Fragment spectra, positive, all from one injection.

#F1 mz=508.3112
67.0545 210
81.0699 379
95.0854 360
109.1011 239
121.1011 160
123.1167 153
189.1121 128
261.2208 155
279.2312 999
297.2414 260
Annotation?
Ion C24H46NO10+, likely [M+NH4]+ of C24H42O10; structure open. Estimated probability 0.97. Eluted at 4.8 min.
Structure candidates for C24H42O10 [M+NH4]+, most likely first: 12-Hydroxy-13-O-glucuronoside-octadec-9Z-enoate, CCCCCC(O)C(CC=CCCCCCCCC(=O)O)OC1OC(C(=O)O)C(O)C(O)C1O, p=0.11; 12-O-Glucuronoside-13-hydroxyoctadec-9Z-enoate, CCCCCC(OC1OC(C(=O)O)C(O)C(O)C1O)C(O)CC=CCCCCCCCC(=O)O, p=0.11; 9-Hydroxy-10-O-glucuronoside-12Z-octadecenoate, CCCCCC=CCC(OC1OC(C(=O)O)C(O)C(O)C1O)C(O)CCCCCCCC(=O)O, p=0.06; 10-Hydroxy-octadec-12Z-enoate-9-glucuronide, CCCCCC=CCC(O)C(CCCCCCCC(=O)O)OC1OC(C(=O)O)C(O)C(O)C1O, p=0.04; something else, p=0.68
Fragment ions: 297.2414: C18H33O3+; 279.2312: C18H31O2+; 261.2208: C18H29O+; 189.1121: C9H17O4+; 123.1167: C9H15+; 121.1011: C9H13+; 109.1011: C8H13+; 95.0854: C7H11+; 81.0699: C6H9+; 67.0545: C5H7+

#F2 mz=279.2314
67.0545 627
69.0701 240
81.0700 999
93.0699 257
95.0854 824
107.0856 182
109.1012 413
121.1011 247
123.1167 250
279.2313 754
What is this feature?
Composition C18H31O2+; not identified further. Estimated probability 1.00. Eluted at 4.8 min.
Fragment ions: 279.2313: precursor; 123.1167: C9H15+ loss of C9H16O2; 121.1011: C9H13+ loss of C9H18O2; 109.1012: C8H13+ loss of C10H18O2; 107.0856: C8H11+ loss of C10H20O2; 95.0854: C7H11+ loss of C11H20O2; 93.0699: C7H9+ loss of C11H22O2; 81.0700: C6H9+ loss of C12H22O2; 69.0701: C5H9+; 67.0545: C5H7+

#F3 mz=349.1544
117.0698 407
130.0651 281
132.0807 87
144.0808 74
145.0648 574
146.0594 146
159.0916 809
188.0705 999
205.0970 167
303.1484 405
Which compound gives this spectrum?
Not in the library, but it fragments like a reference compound (O=C(CCc1ccccc1)NC(Cc1c[nH]c2ccccc12)C(=O)O) offset by +12.0000 = +C. 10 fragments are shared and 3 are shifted. Likely C21H20N2O3, observed as [M+H]+. The link is tentative. Eluted at 4.8 min.
Fragment ions: 303.1484: C20H19N2O+ loss of CH2O2; 205.0970: C11H13N2O2+ loss of C10H8O; 188.0705: C11H10NO2+ loss of C10H11NO; 159.0916: C10H11N2+ loss of C11H10O3; 146.0594: C9H8NO+; 145.0648: C10H9O+; 144.0808: C10H10N+; 132.0807: C9H10N+; 130.0651: C9H8N+; 117.0698: C9H9+

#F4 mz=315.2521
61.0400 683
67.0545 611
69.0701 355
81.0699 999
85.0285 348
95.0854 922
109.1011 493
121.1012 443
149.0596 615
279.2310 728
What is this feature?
Ion C18H35O4+, likely [M+H]+ of C18H34O4; structure open. Estimated probability 0.77. Eluted at 4.8 min.
Structure candidates for C18H34O4 [M+H]+, most likely first: 18-hydroxy-(9,10)-epoxy-octadecanoate, O=C(O)CCCCCCCC1OC1CCCCCCCCO, p=0.10; something else, p=0.90
Fragment ions: 279.2310: C18H31O2+ loss of 2 H2O; 121.1012: C9H13+ loss of C9H22O4; 109.1011: C8H13+; 95.0854: C7H11+; 85.0285: C4H5O2+; 81.0699: C6H9+; 69.0701: C5H9+; 67.0545: C5H7+

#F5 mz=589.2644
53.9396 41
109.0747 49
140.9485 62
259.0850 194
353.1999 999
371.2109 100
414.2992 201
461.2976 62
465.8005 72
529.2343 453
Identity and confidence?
No confident match or formula. Eluted at 4.8 min.

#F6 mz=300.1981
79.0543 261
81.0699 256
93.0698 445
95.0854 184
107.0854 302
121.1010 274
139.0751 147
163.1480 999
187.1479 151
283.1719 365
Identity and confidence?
Composition C16H30NO2S+; not identified further. Estimated probability 0.93. Eluted at 4.8 min.
Fragment ions: 283.1719: C16H27O2S+ loss of NH3; 187.1479: C14H19+ loss of C2H11NO2S; 163.1480: C12H19+ loss of C4H11NO2S; 139.0751: C8H11O2+ loss of C8H19NS; 121.1010: C9H13+ loss of C7H17NO2S; 107.0854: C8H11+ loss of C8H19NO2S; 95.0854: C7H11+; 93.0698: C7H9+; 81.0699: C6H9+; 79.0543: C6H7+

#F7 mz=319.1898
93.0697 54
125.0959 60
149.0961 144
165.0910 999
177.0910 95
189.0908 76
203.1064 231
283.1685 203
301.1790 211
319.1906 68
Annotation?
Composition C19H27O4+; not identified further. Estimated probability 1.00. Eluted at 4.9 min.
Fragment ions: 319.1906: precursor; 301.1790: C19H25O3+ loss of H2O; 283.1685: C19H23O2+ loss of 2 H2O; 203.1064: C13H15O2+ loss of C6H12O2; 189.0908: C12H13O2+ loss of C7H14O2; 177.0910: C11H13O2+ loss of C8H14O2; 165.0910: C10H13O2+ loss of C9H14O2; 149.0961: C10H13O+ loss of C9H14O3; 125.0959: C8H13O+ loss of C11H14O3; 93.0697: C7H9+

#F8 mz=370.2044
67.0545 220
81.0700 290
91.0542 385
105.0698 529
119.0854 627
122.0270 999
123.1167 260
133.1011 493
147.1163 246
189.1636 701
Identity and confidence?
Ion C19H32NO4S+, likely [M+H]+ of C19H31NO4S; structure open. Estimated probability 0.92. Eluted at 4.9 min.
Structure candidates for C19H31NO4S [M+H]+, most likely first: CCCCCCCC=CC=CC=CC(CC(=O)O)SCC(N)C(=O)O (in silico), p=0.14; something else, p=0.86
Fragment ions: 189.1636: C14H21+ loss of C5H11NO4S; 147.1163: C11H15+; 133.1011: C10H13+; 123.1167: C9H15+; 122.0270: C3H8NO2S+; 119.0854: C9H11+; 105.0698: C8H9+; 91.0542: C7H7+; 81.0700: C6H9+; 67.0545: C5H7+

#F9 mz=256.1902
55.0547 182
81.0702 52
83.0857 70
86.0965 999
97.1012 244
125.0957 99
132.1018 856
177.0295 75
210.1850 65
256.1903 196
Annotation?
Ion C14H26NO3+, likely [M+H]+ of C14H25NO3; structure open. Estimated probability 0.84. Eluted at 4.9 min.
Fragment ions: 256.1903: precursor; 210.1850: C13H24NO+ loss of CH2O2; 132.1018: C6H14NO2+ loss of C8H12O; 125.0957: C8H13O+ loss of C6H13NO2; 97.1012: C7H13+ loss of C7H13NO3; 86.0965: C5H12N+ loss of C9H14O3; 83.0857: C6H11+ loss of C8H15NO3; 81.0702: C6H9+ loss of C8H17NO3; 55.0547: C4H7+

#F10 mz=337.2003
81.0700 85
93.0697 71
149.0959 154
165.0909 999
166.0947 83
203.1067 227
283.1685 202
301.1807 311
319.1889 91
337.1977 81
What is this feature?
Composition C19H29O5+; not identified further. Estimated probability 0.99. Eluted at 4.9 min.
Fragment ions: 337.1977: precursor; 319.1889: C19H27O4+ loss of H2O; 301.1807: C19H25O3+ loss of 2 H2O; 283.1685: C19H23O2+ loss of 3 H2O; 203.1067: C13H15O2+ loss of C6H14O3; 165.0909: C10H13O2+ loss of C9H16O3; 149.0959: C10H13O+ loss of C9H16O4; 93.0697: C7H9+; 81.0700: C6H9+

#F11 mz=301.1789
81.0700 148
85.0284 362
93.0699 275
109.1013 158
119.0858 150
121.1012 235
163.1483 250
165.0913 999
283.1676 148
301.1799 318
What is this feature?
Best ion formula, uncertain: C19H25O3+. Estimated probability 0.63. Eluted at 4.9 min.
Fragment ions: 301.1799: precursor; 165.0913: C10H13O2+ loss of C9H12O; 163.1483: C12H19+ loss of C7H6O3; 121.1012: C9H13+ loss of C10H12O3; 119.0858: C9H11+ loss of C10H14O3; 109.1013: C8H13+ loss of C11H12O3; 93.0699: C7H9+; 85.0284: C4H5O2+; 81.0700: C6H9+

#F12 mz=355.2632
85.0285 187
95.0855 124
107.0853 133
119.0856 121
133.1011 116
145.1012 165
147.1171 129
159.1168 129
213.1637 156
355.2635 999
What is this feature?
Composition C24H35O2+; not identified further. Estimated probability 1.00. Eluted at 4.9 min.
Fragment ions: 355.2635: precursor; 213.1637: C16H21+ loss of C8H14O2; 159.1168: C12H15+ loss of C12H20O2; 147.1171: C11H15+; 145.1012: C11H13+; 133.1011: C10H13+; 119.0856: C9H11+; 107.0853: C8H11+; 95.0855: C7H11+; 85.0285: C4H5O2+

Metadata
Sample origin: Homo sapiens
MS platform: Q Exactive
Method: C18 RP-UHPLC, positive mode, Q Exactive
Material: urine
Data set: IIN - Seed Urine Data
Keywords: Urine, Diabetes, Human
MassIVE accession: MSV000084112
